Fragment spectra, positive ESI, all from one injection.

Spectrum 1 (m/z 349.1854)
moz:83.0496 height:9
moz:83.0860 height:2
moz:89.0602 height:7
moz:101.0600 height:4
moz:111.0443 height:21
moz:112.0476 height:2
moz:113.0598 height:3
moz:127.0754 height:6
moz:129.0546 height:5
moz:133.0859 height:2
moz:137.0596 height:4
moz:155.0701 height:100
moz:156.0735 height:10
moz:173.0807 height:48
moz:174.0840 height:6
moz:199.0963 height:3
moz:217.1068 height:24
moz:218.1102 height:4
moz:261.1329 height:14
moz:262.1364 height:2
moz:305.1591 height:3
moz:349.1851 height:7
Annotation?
C16H29O8+; most likely C16H28O8 as [M+H]+. No structure assigned. (p = 0.91). RT 3.1 min.
Peak formulas, by exact mass: m/z 83.0496 C5H7O+; m/z 89.0602 C4H9O2+; m/z 101.0600 C5H9O2+; m/z 111.0443 C6H7O2+; m/z 127.0754 C7H11O2+; m/z 129.0546 C6H9O3+; m/z 217.1068 C10H17O5+; m/z 261.1329 C12H21O6+ (C4H8O2 lost); m/z 349.1851 precursor

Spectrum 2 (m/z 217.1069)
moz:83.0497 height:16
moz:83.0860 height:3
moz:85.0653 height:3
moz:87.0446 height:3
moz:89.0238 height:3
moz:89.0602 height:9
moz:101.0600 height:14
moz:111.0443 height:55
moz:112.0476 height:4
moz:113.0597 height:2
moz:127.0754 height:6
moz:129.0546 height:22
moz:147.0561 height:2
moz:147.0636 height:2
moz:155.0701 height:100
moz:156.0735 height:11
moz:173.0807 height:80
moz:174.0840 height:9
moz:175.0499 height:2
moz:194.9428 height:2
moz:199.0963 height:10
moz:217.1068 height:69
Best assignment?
Ion formula C10H17O5+; adduct and structure open. May be an in-source fragment. (p = 0.99). RT 3.1 min.
Peak formulas, by exact mass: m/z 83.0497 C5H7O+; m/z 89.0602 C4H9O2+; m/z 101.0600 C5H9O2+; m/z 111.0443 C6H7O2+; m/z 127.0754 C7H11O2+ (C3H6O3 lost); m/z 129.0546 C6H9O3+ (C4H8O2 lost); m/z 199.0963 C10H15O4+ (H2O lost); m/z 217.1068 precursor

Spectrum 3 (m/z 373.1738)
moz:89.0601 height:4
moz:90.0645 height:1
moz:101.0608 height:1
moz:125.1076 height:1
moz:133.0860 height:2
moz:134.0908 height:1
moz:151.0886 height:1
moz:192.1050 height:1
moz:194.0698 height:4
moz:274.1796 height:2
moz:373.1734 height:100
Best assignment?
Unassigned. RT 3.1 min.

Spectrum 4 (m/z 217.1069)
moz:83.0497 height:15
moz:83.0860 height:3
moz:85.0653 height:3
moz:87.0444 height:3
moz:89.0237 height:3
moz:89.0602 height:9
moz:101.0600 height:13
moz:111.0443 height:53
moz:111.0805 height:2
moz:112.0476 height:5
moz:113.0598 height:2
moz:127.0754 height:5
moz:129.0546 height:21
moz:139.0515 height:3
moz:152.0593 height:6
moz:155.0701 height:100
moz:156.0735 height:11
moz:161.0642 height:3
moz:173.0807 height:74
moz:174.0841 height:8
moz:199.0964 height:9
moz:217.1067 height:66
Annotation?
Ion formula C10H17O5+; adduct and structure open. May be an in-source fragment. (p = 0.99). RT 3.2 min.
Peak formulas, by exact mass: m/z 83.0497 C5H7O+; m/z 89.0602 C4H9O2+; m/z 101.0600 C5H9O2+; m/z 111.0443 C6H7O2+; m/z 127.0754 C7H11O2+ (C3H6O3 lost); m/z 129.0546 C6H9O3+ (C4H8O2 lost); m/z 199.0964 C10H15O4+ (H2O lost); m/z 217.1067 precursor

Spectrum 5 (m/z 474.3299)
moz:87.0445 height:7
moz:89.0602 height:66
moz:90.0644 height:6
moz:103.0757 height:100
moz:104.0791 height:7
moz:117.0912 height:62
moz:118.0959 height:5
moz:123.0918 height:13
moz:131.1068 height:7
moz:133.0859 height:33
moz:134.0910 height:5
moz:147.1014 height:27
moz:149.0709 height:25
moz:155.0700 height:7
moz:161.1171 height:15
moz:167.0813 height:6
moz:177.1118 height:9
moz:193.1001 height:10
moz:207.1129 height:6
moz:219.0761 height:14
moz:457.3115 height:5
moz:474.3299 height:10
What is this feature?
C21H48NO10+; most likely C21H44O10 as [M+NH4]+. No structure assigned. Class: Organooxygen compounds. (p = 0.90). RT 3.2 min.
Peak formulas, by exact mass: m/z 87.0445 C4H7O2+; m/z 89.0602 C4H9O2+; m/z 103.0757 C5H11O2+; m/z 117.0912 C6H13O2+; m/z 131.1068 C7H15O2+; m/z 147.1014 C7H15O3+; m/z 161.1171 C8H17O3+; m/z 177.1118 C8H17O4+; m/z 193.1001 C15H13+; m/z 474.3299 precursor

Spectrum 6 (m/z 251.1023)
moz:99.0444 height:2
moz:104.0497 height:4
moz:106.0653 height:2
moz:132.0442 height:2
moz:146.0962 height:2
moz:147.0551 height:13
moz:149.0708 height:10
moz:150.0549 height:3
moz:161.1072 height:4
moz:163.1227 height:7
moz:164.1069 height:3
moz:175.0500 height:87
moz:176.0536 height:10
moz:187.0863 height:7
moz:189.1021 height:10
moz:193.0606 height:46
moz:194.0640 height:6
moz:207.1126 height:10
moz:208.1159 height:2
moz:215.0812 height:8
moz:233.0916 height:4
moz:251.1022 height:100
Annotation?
C12H15N2O4+; most likely C12H14N2O4 as [M+H]+. No structure assigned. (p = 0.99). RT 3.2 min.
Peak formulas, by exact mass: m/z 104.0497 C7H6N+; m/z 147.0551 C8H7N2O+; m/z 149.0708 C8H9N2O+; m/z 161.1072 C10H13N2+ (C2H2O4 lost); m/z 163.1227 C10H15N2+ (C2O4 lost); m/z 175.0500 C9H7N2O2+ (C3H8O2 lost); m/z 187.0863 C11H11N2O+ (CH2O2 + H2O lost); m/z 189.1021 C11H13N2O+ (CH2O3 lost); m/z 193.0606 C9H9N2O3+ (C3H6O lost); m/z 207.1126 C11H15N2O2+ (CO2 lost); m/z 215.0812 C12H11N2O2+ (2 H2O lost); m/z 233.0916 C12H13N2O3+ (H2O lost); m/z 251.1022 precursor

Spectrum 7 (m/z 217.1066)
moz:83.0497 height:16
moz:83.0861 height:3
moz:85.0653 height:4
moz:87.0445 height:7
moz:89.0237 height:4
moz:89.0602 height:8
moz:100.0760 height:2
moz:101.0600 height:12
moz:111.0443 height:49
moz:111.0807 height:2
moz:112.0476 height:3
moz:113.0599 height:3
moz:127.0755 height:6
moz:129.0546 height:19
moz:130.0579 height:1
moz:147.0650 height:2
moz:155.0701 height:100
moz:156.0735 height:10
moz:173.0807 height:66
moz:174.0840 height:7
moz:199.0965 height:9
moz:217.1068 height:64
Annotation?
Ion formula C10H17O5+; adduct and structure open. May be an in-source fragment. (p = 0.99). RT 3.3 min.
Peak formulas, by exact mass: m/z 83.0497 C5H7O+; m/z 85.0653 C5H9O+; m/z 87.0445 C4H7O2+; m/z 89.0602 C4H9O2+; m/z 101.0600 C5H9O2+; m/z 111.0443 C6H7O2+; m/z 127.0755 C7H11O2+ (C3H6O3 lost); m/z 129.0546 C6H9O3+ (C4H8O2 lost); m/z 199.0965 C10H15O4+ (H2O lost); m/z 217.1068 precursor

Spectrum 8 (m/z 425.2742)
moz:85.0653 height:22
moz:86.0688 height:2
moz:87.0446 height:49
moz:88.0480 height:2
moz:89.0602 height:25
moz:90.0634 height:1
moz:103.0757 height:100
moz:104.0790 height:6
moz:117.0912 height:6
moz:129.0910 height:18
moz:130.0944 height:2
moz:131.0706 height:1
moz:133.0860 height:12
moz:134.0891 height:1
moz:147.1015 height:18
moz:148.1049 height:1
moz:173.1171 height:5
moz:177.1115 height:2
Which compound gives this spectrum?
C20H41O9+; most likely C20H40O9 as [M+H]+. No structure assigned. Class: Organooxygen compounds. (p = 0.93). RT 3.3 min.
Candidates for C20H40O9 [M+H]+, with the chance of each: C=CCOCCOCCOCCOCCOCCOCCOCCOCCOC, p=0.47; C=C(C)OCCOCCOCCOCCOCCOCCOCCOCCOC (in silico), p=0.03; something else, p=0.50
Peak formulas, by exact mass: m/z 85.0653 C5H9O+; m/z 87.0446 C4H7O2+; m/z 89.0602 C4H9O2+; m/z 103.0757 C5H11O2+; m/z 117.0912 C6H13O2+; m/z 129.0910 C7H13O2+; m/z 147.1015 C7H15O3+; m/z 173.1171 C9H17O3+

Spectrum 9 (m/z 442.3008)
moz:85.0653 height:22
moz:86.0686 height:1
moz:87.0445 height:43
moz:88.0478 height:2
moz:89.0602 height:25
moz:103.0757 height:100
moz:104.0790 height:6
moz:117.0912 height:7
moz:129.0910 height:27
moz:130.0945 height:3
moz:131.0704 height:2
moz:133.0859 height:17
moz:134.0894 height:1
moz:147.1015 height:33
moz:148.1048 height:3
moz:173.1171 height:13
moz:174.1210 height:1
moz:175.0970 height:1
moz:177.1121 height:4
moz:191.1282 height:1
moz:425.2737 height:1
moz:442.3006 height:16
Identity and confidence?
C20H44NO9+; most likely C20H40O9 as [M+NH4]+. No structure assigned. Class: Organooxygen compounds. (p = 0.92). RT 3.4 min.
Candidates for C20H40O9 [M+NH4]+, with the chance of each: C=CCOCCOCCOCCOCCOCCOCCOCCOCCOC, p=0.44; COCCOCCOCCOCCOCCOCCOCCC(=O)OC(C)(C)C, p=0.04; C=C(C)OCCOCCOCCOCCOCCOCCOCCOCCOC (in silico), p=0.03; something else, p=0.49
Peak formulas, by exact mass: m/z 85.0653 C5H9O+; m/z 87.0445 C4H7O2+; m/z 89.0602 C4H9O2+; m/z 103.0757 C5H11O2+; m/z 117.0912 C6H13O2+; m/z 129.0910 C7H13O2+; m/z 147.1015 C7H15O3+; m/z 173.1171 C9H17O3+; m/z 442.3006 precursor

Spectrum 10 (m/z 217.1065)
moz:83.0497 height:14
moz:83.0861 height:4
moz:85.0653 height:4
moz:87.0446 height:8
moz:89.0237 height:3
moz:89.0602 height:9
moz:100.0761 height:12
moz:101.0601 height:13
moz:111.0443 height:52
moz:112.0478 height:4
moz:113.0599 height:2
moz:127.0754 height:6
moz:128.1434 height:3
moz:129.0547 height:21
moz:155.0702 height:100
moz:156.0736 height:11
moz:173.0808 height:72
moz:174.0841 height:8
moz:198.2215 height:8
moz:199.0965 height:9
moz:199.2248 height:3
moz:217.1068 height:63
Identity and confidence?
Ion formula C10H17O5+; adduct and structure open. May be an in-source fragment. (p = 0.99). RT 3.4 min.
Peak formulas, by exact mass: m/z 83.0497 C5H7O+; m/z 85.0653 C5H9O+; m/z 87.0446 C4H7O2+; m/z 89.0602 C4H9O2+; m/z 101.0601 C5H9O2+; m/z 111.0443 C6H7O2+; m/z 127.0754 C7H11O2+ (C3H6O3 lost); m/z 129.0547 C6H9O3+ (C4H8O2 lost); m/z 199.0965 C10H15O4+ (H2O lost); m/z 217.1068 precursor

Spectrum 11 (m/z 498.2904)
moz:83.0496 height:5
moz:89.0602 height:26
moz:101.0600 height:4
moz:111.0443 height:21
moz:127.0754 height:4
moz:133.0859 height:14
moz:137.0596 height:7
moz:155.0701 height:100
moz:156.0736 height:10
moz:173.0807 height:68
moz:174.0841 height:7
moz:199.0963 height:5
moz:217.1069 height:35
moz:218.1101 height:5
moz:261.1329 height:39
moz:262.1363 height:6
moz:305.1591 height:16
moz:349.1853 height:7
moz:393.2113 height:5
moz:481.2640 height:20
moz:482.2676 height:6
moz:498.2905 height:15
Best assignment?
C22H44NO11+; most likely C22H40O11 as [M+NH4]+. No structure assigned. Class: Carboxylic acids and derivatives. (p = 0.92). RT 3.4 min.
Peak formulas, by exact mass: m/z 83.0496 C5H7O+; m/z 89.0602 C4H9O2+; m/z 111.0443 C6H7O2+; m/z 137.0596 C8H9O2+; m/z 199.0963 C10H15O4+; m/z 217.1069 C10H17O5+; m/z 261.1329 C12H21O6+; m/z 305.1591 C14H25O7+; m/z 349.1853 C16H29O8+; m/z 393.2113 C18H33O9+; m/z 481.2640 C22H41O11+ (NH3 lost); m/z 498.2905 precursor

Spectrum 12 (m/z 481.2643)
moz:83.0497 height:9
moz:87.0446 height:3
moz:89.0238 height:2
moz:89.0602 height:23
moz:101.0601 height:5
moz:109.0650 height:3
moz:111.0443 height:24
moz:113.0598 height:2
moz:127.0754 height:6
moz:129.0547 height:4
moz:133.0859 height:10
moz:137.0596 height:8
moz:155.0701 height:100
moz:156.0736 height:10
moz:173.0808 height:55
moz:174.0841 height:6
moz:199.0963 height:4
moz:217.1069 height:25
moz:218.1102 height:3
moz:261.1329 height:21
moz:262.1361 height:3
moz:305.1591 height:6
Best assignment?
C22H41O11+; most likely C22H40O11 as [M+H]+. No structure assigned. (p = 0.92). RT 3.4 min.
Candidates, with the chance of each: O=C1CCCCC(=O)OCCOCCOCCOCCOCCOCCOCCOCCO1 as [M+H]+ (in silico), p=0.09; O=C(CCCCC(=O)OCCOCCOCCOCCO)OCCOCCOCCOCCO as [M+H-H2O]+, p=0.04; something else, p=0.87
Peak formulas, by exact mass: m/z 83.0497 C5H7O+; m/z 89.0602 C4H9O2+; m/z 101.0601 C5H9O2+; m/z 111.0443 C6H7O2+; m/z 127.0754 C7H11O2+; m/z 129.0547 C6H9O3+; m/z 137.0596 C8H9O2+; m/z 199.0963 C10H15O4+; m/z 217.1069 C10H17O5+; m/z 261.1329 C12H21O6+; m/z 305.1591 C14H25O7+

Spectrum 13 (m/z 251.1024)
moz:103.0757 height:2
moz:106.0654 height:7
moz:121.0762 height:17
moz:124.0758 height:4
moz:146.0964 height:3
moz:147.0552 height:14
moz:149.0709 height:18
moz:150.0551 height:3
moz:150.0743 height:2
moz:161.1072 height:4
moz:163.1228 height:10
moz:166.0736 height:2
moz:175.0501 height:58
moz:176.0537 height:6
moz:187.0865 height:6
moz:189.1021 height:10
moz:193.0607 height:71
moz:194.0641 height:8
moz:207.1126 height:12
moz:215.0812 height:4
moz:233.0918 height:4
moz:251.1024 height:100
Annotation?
C12H15N2O4+; most likely C12H14N2O4 as [M+H]+. No structure assigned. (p = 1.00). RT 3.4 min.
Peak formulas, by exact mass: m/z 106.0654 C7H8N+; m/z 121.0762 C7H9N2+; m/z 124.0758 C7H10NO+; m/z 147.0552 C8H7N2O+; m/z 149.0709 C8H9N2O+; m/z 150.0551 C8H8NO2+; m/z 161.1072 C10H13N2+ (C2H2O4 lost); m/z 163.1228 C10H15N2+ (C2O4 lost); m/z 175.0501 C9H7N2O2+ (C3H8O2 lost); m/z 187.0865 C11H11N2O+ (CH2O2 + H2O lost); m/z 189.1021 C11H13N2O+ (CH2O3 lost); m/z 193.0607 C9H9N2O3+ (C3H6O lost); m/z 207.1126 C11H15N2O2+ (CO2 lost); m/z 215.0812 C12H11N2O2+ (2 H2O lost); m/z 233.0918 C12H13N2O3+ (H2O lost); m/z 251.1024 precursor

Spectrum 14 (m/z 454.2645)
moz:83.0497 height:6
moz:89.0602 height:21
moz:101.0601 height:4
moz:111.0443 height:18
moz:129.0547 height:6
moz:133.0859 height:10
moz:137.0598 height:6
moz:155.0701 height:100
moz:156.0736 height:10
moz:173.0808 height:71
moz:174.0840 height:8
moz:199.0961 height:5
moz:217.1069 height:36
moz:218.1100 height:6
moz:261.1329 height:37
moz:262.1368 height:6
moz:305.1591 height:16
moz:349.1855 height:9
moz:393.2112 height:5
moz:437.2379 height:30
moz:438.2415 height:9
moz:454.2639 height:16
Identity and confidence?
C20H40NO10+; most likely C20H36O10 as [M+NH4]+. No structure assigned. Class: Carboxylic acids and derivatives. (p = 0.99). RT 3.4 min.
Candidates for C20H36O10 [M+NH4]+, with the chance of each: O=C1CCCCC(=O)OCCOCCOCCOCCOCCOCCOCCO1 (in silico), p=0.15; something else, p=0.85
Peak formulas, by exact mass: m/z 83.0497 C5H7O+; m/z 89.0602 C4H9O2+; m/z 101.0601 C5H9O2+; m/z 111.0443 C6H7O2+; m/z 129.0547 C6H9O3+; m/z 137.0598 C8H9O2+; m/z 199.0961 C10H15O4+; m/z 217.1069 C10H17O5+; m/z 261.1329 C12H21O6+; m/z 305.1591 C14H25O7+; m/z 349.1855 C16H29O8+; m/z 393.2112 C18H33O9+ (C2H7NO lost); m/z 437.2379 C20H37O10+ (NH3 lost); m/z 454.2639 precursor

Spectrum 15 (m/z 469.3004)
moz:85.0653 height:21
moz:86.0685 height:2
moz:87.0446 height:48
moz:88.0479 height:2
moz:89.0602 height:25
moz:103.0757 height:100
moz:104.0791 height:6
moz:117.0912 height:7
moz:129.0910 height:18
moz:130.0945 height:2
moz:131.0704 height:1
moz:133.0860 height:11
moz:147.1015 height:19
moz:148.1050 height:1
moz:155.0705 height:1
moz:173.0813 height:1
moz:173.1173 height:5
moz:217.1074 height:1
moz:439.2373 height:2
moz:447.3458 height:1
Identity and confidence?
Ion formula C22H45O10+; adduct and structure open. Class: Organooxygen compounds. (p = 0.99). RT 3.5 min.
Peak formulas, by exact mass: m/z 85.0653 C5H9O+; m/z 87.0446 C4H7O2+; m/z 89.0602 C4H9O2+; m/z 103.0757 C5H11O2+; m/z 117.0912 C6H13O2+; m/z 129.0910 C7H13O2+; m/z 147.1015 C7H15O3+; m/z 173.1173 C9H17O3+

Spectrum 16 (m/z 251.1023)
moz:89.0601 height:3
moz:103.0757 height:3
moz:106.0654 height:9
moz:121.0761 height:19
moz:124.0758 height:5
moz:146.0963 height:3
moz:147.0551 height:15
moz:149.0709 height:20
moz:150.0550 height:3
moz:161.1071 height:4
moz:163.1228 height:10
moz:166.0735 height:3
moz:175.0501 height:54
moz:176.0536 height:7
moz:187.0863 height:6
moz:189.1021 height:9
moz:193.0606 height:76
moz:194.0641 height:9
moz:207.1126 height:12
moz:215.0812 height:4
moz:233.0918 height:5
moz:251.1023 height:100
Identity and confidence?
C12H15N2O4+; most likely C12H14N2O4 as [M+H]+. No structure assigned. (p = 1.00). RT 3.5 min.
Peak formulas, by exact mass: m/z 103.0757 C5H11O2+; m/z 106.0654 C7H8N+; m/z 121.0761 C7H9N2+; m/z 124.0758 C7H10NO+; m/z 147.0551 C8H7N2O+; m/z 149.0709 C8H9N2O+; m/z 161.1071 C10H13N2+ (C2H2O4 lost); m/z 163.1228 C10H15N2+ (C2O4 lost); m/z 175.0501 C9H7N2O2+ (C3H8O2 lost); m/z 187.0863 C11H11N2O+ (CH2O2 + H2O lost); m/z 189.1021 C11H13N2O+ (CH2O3 lost); m/z 193.0606 C9H9N2O3+ (C3H6O lost); m/z 207.1126 C11H15N2O2+ (CO2 lost); m/z 215.0812 C12H11N2O2+ (2 H2O lost); m/z 233.0918 C12H13N2O3+ (H2O lost); m/z 251.1023 precursor

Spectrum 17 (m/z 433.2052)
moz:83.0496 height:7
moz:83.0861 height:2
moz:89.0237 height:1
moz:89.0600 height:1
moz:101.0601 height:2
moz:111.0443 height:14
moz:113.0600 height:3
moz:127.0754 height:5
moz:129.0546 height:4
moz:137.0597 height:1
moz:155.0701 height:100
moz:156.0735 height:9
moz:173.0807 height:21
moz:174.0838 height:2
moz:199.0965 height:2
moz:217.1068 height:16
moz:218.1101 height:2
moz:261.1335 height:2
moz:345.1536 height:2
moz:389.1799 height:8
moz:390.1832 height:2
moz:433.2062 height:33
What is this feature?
Ion formula C20H33O10+; adduct and structure open. Class: Carboxylic acids and derivatives. May be an in-source fragment. (p = 0.94). RT 3.5 min.
Peak formulas, by exact mass: m/z 83.0496 C5H7O+; m/z 111.0443 C6H7O2+; m/z 127.0754 C7H11O2+; m/z 129.0546 C6H9O3+; m/z 217.1068 C10H17O5+; m/z 389.1799 C18H29O9+ (C2H4O lost); m/z 433.2062 precursor

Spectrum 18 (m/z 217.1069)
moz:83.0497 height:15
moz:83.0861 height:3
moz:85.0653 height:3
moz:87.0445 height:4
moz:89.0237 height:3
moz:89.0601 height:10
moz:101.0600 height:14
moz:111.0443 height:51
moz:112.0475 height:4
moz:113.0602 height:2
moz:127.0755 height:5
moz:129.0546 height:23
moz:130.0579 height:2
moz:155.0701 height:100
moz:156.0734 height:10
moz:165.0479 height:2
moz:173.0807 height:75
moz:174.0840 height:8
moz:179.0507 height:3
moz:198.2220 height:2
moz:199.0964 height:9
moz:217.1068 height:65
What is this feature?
Ion formula C10H17O5+; adduct and structure open. May be an in-source fragment. (p = 0.99). RT 3.5 min.
Peak formulas, by exact mass: m/z 83.0497 C5H7O+; m/z 87.0445 C4H7O2+; m/z 89.0601 C4H9O2+; m/z 101.0600 C5H9O2+; m/z 111.0443 C6H7O2+; m/z 127.0755 C7H11O2+ (C3H6O3 lost); m/z 129.0546 C6H9O3+ (C4H8O2 lost); m/z 199.0964 C10H15O4+ (H2O lost); m/z 217.1068 precursor

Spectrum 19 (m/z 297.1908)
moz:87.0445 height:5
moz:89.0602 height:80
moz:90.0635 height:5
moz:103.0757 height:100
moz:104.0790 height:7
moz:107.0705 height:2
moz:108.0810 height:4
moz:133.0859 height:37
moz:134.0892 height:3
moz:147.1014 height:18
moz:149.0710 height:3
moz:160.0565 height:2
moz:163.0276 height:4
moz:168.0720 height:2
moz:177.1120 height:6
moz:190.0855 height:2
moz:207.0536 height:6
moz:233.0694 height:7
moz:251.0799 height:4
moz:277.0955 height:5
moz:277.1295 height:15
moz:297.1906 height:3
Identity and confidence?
C13H29O7+; most likely C13H28O7 as [M+H]+. No structure assigned. Class: Organooxygen compounds. (p = 0.98). RT 3.5 min.
Candidates for C13H28O7 [M+H]+, with the chance of each: hexaethylene glycol monomethyl ether, COCCOCCOCCOCCOCCOCCO, p=0.55; something else, p=0.45
Peak formulas, by exact mass: m/z 87.0445 C4H7O2+; m/z 89.0602 C4H9O2+; m/z 103.0757 C5H11O2+; m/z 147.1014 C7H15O3+; m/z 177.1120 C8H17O4+; m/z 297.1906 precursor

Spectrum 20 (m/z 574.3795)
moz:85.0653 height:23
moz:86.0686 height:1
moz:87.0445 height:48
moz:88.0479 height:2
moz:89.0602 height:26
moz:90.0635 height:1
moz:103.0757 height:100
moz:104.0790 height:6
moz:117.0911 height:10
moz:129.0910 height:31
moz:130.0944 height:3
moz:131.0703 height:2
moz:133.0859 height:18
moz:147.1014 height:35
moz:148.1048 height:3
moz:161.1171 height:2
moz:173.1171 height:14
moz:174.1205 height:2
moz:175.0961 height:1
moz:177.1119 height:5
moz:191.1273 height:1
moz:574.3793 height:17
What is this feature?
C26H56NO12+; most likely C26H52O12 as [M+NH4]+. No structure assigned. Class: Organooxygen compounds. (p = 0.95). RT 3.5 min.
Candidates for C26H52O12 [M+NH4]+, with the chance of each: C=CCOCCOCCOCCOCCOCCOCCOCCOCCOCCOCCOCCOC, p=0.50; COCCOCCOCCOCCOCCOCCOCCOCCOCCOCCOC1CCCCO1, p=0.06; COCCOCCOCCOCCOCCOCCOCCOCCOCCOCCC(=O)OC(C)(C)C, p=0.05; something else, p=0.39
Peak formulas, by exact mass: m/z 85.0653 C5H9O+; m/z 87.0445 C4H7O2+; m/z 89.0602 C4H9O2+; m/z 103.0757 C5H11O2+; m/z 117.0911 C6H13O2+; m/z 129.0910 C7H13O2+; m/z 147.1014 C7H15O3+; m/z 173.1171 C9H17O3+; m/z 177.1119 C8H17O4+; m/z 574.3793 precursor

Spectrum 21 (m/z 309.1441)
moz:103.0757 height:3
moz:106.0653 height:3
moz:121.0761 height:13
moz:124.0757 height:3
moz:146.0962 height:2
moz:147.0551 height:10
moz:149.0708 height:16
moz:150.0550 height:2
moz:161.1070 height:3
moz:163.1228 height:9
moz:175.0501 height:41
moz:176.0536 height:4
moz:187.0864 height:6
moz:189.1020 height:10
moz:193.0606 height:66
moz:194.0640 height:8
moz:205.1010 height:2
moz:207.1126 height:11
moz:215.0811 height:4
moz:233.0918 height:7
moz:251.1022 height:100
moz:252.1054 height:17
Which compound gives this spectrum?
C15H21N2O5+; most likely C15H20N2O5 as [M+H]+. No structure assigned. (p = 0.92). RT 3.6 min.
Peak formulas, by exact mass: m/z 121.0761 C7H9N2+; m/z 147.0551 C8H7N2O+; m/z 149.0708 C8H9N2O+; m/z 163.1228 C10H15N2+; m/z 175.0501 C9H7N2O2+; m/z 187.0864 C11H11N2O+; m/z 189.1020 C11H13N2O+; m/z 193.0606 C9H9N2O3+; m/z 207.1126 C11H15N2O2+; m/z 233.0918 C12H13N2O3+ (C3H8O2 lost); m/z 251.1022 C12H15N2O4+ (C3H6O lost)

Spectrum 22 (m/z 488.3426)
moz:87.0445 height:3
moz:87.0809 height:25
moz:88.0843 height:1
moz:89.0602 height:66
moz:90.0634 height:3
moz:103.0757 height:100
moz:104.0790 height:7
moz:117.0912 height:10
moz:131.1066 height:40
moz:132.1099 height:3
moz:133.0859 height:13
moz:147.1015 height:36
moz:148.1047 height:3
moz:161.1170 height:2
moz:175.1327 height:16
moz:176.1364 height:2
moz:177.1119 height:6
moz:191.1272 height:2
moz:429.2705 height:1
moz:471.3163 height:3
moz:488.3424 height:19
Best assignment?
C22H50NO10+; most likely C22H46O10 as [M+NH4]+. No structure assigned. Class: Organooxygen compounds. (p = 1.00). RT 3.6 min.
Candidates for C22H46O10 [M+NH4]+, with the chance of each: CCCOCCOCCOCCOCCOCCOCCOCCOCCOCCOC, p=0.49; COCCOCCOCCOCCOCCOCCOCCOCCOCCOC(C)C, p=0.14; something else, p=0.37
Peak formulas, by exact mass: m/z 87.0809 C5H11O+; m/z 89.0602 C4H9O2+; m/z 103.0757 C5H11O2+; m/z 117.0912 C6H13O2+; m/z 131.1066 C7H15O2+; m/z 147.1015 C7H15O3+; m/z 175.1327 C9H19O3+; m/z 177.1119 C8H17O4+; m/z 488.3424 precursor

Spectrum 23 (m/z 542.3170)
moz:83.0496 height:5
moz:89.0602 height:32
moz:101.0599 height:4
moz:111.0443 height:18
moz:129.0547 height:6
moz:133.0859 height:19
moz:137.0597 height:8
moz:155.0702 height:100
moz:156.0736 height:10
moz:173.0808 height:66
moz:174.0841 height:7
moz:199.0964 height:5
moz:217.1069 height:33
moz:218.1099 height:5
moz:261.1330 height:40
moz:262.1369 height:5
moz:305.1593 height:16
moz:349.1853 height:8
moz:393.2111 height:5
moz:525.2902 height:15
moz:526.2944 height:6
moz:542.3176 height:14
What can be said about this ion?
C24H48NO12+; most likely C24H44O12 as [M+NH4]+. No structure assigned. Class: Carboxylic acids and derivatives. (p = 0.93). RT 3.6 min.
Peak formulas, by exact mass: m/z 83.0496 C5H7O+; m/z 89.0602 C4H9O2+; m/z 101.0599 C5H9O2+; m/z 111.0443 C6H7O2+; m/z 129.0547 C6H9O3+; m/z 137.0597 C8H9O2+; m/z 199.0964 C10H15O4+; m/z 217.1069 C10H17O5+; m/z 261.1330 C12H21O6+; m/z 305.1593 C14H25O7+; m/z 349.1853 C16H29O8+; m/z 393.2111 C18H33O9+; m/z 525.2902 C24H45O12+ (NH3 lost); m/z 542.3176 precursor

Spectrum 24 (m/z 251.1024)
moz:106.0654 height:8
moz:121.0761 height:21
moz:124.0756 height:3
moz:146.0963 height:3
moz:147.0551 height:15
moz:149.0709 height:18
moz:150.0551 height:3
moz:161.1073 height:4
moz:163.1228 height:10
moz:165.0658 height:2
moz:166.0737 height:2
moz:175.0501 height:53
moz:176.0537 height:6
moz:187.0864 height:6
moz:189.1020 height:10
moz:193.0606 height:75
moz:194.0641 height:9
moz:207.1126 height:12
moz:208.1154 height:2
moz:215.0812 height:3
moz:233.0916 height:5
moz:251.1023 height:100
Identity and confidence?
Ion formula C12H15N2O4+; adduct and structure open. (p = 1.00). RT 3.6 min.
Peak formulas, by exact mass: m/z 106.0654 C7H8N+; m/z 121.0761 C7H9N2+; m/z 124.0756 C7H10NO+; m/z 147.0551 C8H7N2O+; m/z 149.0709 C8H9N2O+; m/z 150.0551 C8H8NO2+; m/z 161.1073 C10H13N2+ (C2H2O4 lost); m/z 163.1228 C10H15N2+ (C2O4 lost); m/z 175.0501 C9H7N2O2+ (C3H8O2 lost); m/z 187.0864 C11H11N2O+ (CH2O2 + H2O lost); m/z 189.1020 C11H13N2O+ (CH2O3 lost); m/z 193.0606 C9H9N2O3+ (C3H6O lost); m/z 207.1126 C11H15N2O2+ (CO2 lost); m/z 215.0812 C12H11N2O2+ (2 H2O lost); m/z 233.0916 C12H13N2O3+ (H2O lost); m/z 251.1023 precursor

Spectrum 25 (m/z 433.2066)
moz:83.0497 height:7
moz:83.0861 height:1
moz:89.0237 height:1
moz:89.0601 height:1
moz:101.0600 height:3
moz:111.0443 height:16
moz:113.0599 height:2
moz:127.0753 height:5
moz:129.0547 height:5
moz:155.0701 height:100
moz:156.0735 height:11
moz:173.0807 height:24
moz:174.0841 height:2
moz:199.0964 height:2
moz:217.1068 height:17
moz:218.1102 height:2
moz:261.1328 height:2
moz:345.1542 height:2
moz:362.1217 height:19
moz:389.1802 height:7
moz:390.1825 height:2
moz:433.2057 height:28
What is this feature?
Ion formula C20H33O10+; adduct and structure open. Class: Carboxylic acids and derivatives. May be an in-source fragment. (p = 0.94). RT 3.6 min.
Peak formulas, by exact mass: m/z 83.0497 C5H7O+; m/z 111.0443 C6H7O2+; m/z 127.0753 C7H11O2+; m/z 129.0547 C6H9O3+; m/z 217.1068 C10H17O5+; m/z 389.1802 C18H29O9+ (C2H4O lost); m/z 433.2057 precursor

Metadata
Organism or sample type: Homo sapiens
Mass spectrometer: Q Exactive
Study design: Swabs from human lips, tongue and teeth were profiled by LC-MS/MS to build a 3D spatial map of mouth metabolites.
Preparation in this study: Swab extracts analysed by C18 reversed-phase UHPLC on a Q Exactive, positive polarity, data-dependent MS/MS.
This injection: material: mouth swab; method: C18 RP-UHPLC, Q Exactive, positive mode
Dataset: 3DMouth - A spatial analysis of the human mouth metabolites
